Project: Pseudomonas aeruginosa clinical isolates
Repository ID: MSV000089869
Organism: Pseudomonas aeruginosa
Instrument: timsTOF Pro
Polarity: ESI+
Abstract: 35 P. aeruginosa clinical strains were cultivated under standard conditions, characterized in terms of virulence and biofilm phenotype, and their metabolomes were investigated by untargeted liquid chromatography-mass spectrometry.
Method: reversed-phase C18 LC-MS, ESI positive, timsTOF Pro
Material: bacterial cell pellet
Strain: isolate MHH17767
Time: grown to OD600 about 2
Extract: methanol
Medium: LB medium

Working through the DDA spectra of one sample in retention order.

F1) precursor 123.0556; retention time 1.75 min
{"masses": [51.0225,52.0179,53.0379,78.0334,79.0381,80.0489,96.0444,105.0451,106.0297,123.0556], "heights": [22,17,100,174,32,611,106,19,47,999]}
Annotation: [M+H]+, C6H6N2O, C(=N)(O)c1cccnc1, Nicotinamide [level 2]. Class: Organoheterocyclic compounds / Pyridines and derivatives.
Peak formulas, by exact mass: 51.0225 C4H3+ (loss of C2H4N2O); 52.0179 C3H2N+ (loss of C3H5NO); 53.0379 C4H5+ (loss of C2H2N2O); 78.0334 C5H4N+ (loss of CH3NO); 80.0489 C5H6N+ (loss of HNCO); 96.0444 C5H6NO+ (loss of HCN); 105.0451 C6H5N2+ (loss of H2O); 106.0297 C6H4NO+ (loss of NH3); 123.0556 precursor

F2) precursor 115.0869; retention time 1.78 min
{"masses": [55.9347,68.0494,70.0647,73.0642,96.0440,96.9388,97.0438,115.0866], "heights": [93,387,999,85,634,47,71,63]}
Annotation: Likely formula C5H10N2O ([M+H]+, ion C5H11N2O+).
Peak formulas, by exact mass: 68.0494 C4H6N+ (loss of CH5NO); 70.0647 C4H8N+ (loss of CH3NO); 73.0642 C4H9O+ (loss of CH2N2); 115.0866 precursor
Candidates, with the chance of each: prolinamide, NC(=O)C1CCCN1 as [M+H]+ 0.35; Ornithine, NCCCC(N)C(=O)O as [M+H-H2O]+ 0.05; 3-aminopiperidin-2-one, NC1CCCNC1=O as [M+H]+ 0.03; something else 0.57

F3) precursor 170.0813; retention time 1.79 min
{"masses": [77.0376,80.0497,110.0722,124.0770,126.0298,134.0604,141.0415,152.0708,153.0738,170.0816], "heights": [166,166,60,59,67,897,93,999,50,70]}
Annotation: Likely formula C8H11NO3 ([M+H]+, ion C8H12NO3+).
Peak formulas, by exact mass: 80.0497 C5H6N+ (loss of C3H6O3); 134.0604 C8H8NO+ (loss of 2 H2O); 152.0708 C8H10NO2+ (loss of H2O); 170.0816 precursor
Candidates for C8H11NO3 [M+H]+, with the chance of each: pyridoxine, Cc1ncc(CO)c(CO)c1O 0.49; 5,6-bis(hydroxymethyl)-2-methylpyridin-3-ol, Cc1nc(CO)c(CO)cc1O 0.08; 2,5-bis(hydroxymethyl)-4-methylpyridin-3-ol, Cc1c(CO)cnc(CO)c1O 0.04; 3,5-bis(hydroxymethyl)-6-methyl-1H-pyridin-2-one, Cc1[nH]c(=O)c(CO)cc1CO 0.04; [4,5-bis(hydroxymethyl)-3-pyridinyl]methanol, OCc1cncc(CO)c1CO 0.04; something else 0.31

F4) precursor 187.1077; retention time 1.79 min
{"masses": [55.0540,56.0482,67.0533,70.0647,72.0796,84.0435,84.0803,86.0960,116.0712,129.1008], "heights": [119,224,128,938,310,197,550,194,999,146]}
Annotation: Likely formula C8H14N2O3 ([M+H]+, ion C8H15N2O3+). Likely class: Carboxylic acids and derivatives.
Peak formulas, by exact mass: 55.0540 C4H7+; 67.0533 C5H7+; 70.0647 C4H8N+; 84.0435 C4H6NO+; 84.0803 C5H10N+; 86.0960 C5H12N+; 116.0712 C5H10NO2+ (loss of C3H5NO)
Candidates for C8H14N2O3 [M+H]+, with the chance of each: Alanyl-proline, CC(N)C(=O)N1CCCC1C(=O)O 0.46; something else 0.54

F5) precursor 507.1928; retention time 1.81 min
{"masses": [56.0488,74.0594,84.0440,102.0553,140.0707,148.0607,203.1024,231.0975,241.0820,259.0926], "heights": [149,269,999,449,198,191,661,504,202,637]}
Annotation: Likely formula C19H30N4O12 ([M+H]+, ion C19H31N4O12+). Likely class: Polypeptides.
Peak formulas, by exact mass: 56.0488 C3H6N+; 74.0594 C3H8NO+; 84.0440 C4H6NO+; 102.0553 C4H8NO2+; 140.0707 C7H10NO2+; 148.0607 C5H10NO4+; 203.1024 C8H15N2O4+; 231.0975 C9H15N2O5+; 241.0820 C10H13N2O5+; 259.0926 C10H15N2O6+
Candidates for C19H30N4O12 [M+H]+, with the chance of each: CC(O)C(N)C(=O)NC(CCC(=O)O)C(=O)NC(CCC(=O)O)C(=O)NC(CCC(=O)O)C(=O)O (in silico) 0.11; something else 0.89

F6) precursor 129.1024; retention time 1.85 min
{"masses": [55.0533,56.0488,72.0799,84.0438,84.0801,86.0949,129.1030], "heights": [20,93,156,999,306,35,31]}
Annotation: Ion formula C6H13N2O+; adduct and structure open. May be an in-source fragment.
Peak formulas, by exact mass: 56.0488 C3H6N+ (loss of C3H7NO); 72.0799 C4H10N+ (loss of C2H3NO); 84.0438 C4H6NO+ (loss of C2H7N); 84.0801 C5H10N+ (loss of CH3NO); 129.1030 precursor

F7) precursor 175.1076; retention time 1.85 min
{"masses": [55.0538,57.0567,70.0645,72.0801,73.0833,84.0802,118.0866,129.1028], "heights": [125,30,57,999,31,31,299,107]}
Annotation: C7H14N2O3, seen as [M+H]+. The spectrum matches Gly-Val, CC(C)C(NC(=O)CN)C(=O)O (MSI level 2). (Organic acids and derivatives / Carboxylic acids and derivatives).
Peak formulas, by exact mass: 55.0538 C4H7+; 72.0801 C4H10N+ valine immonium; 118.0866 C5H12NO2+ (*NC(C(=O)O)C(C)C); 129.1028 C6H13N2O+ (loss of CH2O2)

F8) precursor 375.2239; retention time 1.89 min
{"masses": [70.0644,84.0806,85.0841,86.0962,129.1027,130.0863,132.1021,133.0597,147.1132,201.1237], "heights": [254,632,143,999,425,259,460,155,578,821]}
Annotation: Likely formula C16H30N4O6 ([M+H]+, ion C16H31N4O6+). Likely class: Polypeptides.
Peak formulas, by exact mass: 70.0644 C4H8N+; 84.0806 C5H10N+; 86.0962 C5H12N+; 129.1027 C6H13N2O+; 130.0863 C6H12NO2+; 132.1021 C6H14NO2+; 147.1132 C6H15N2O2+; 201.1237 C9H17N2O3+
Candidates for C16H30N4O6 [M+H]+, with the chance of each: aspartylisoleucyllysine, CCC(C)C(NC(=O)C(N)CC(=O)O)C(=O)NC(CCCCN)C(=O)O 0.43; something else 0.57
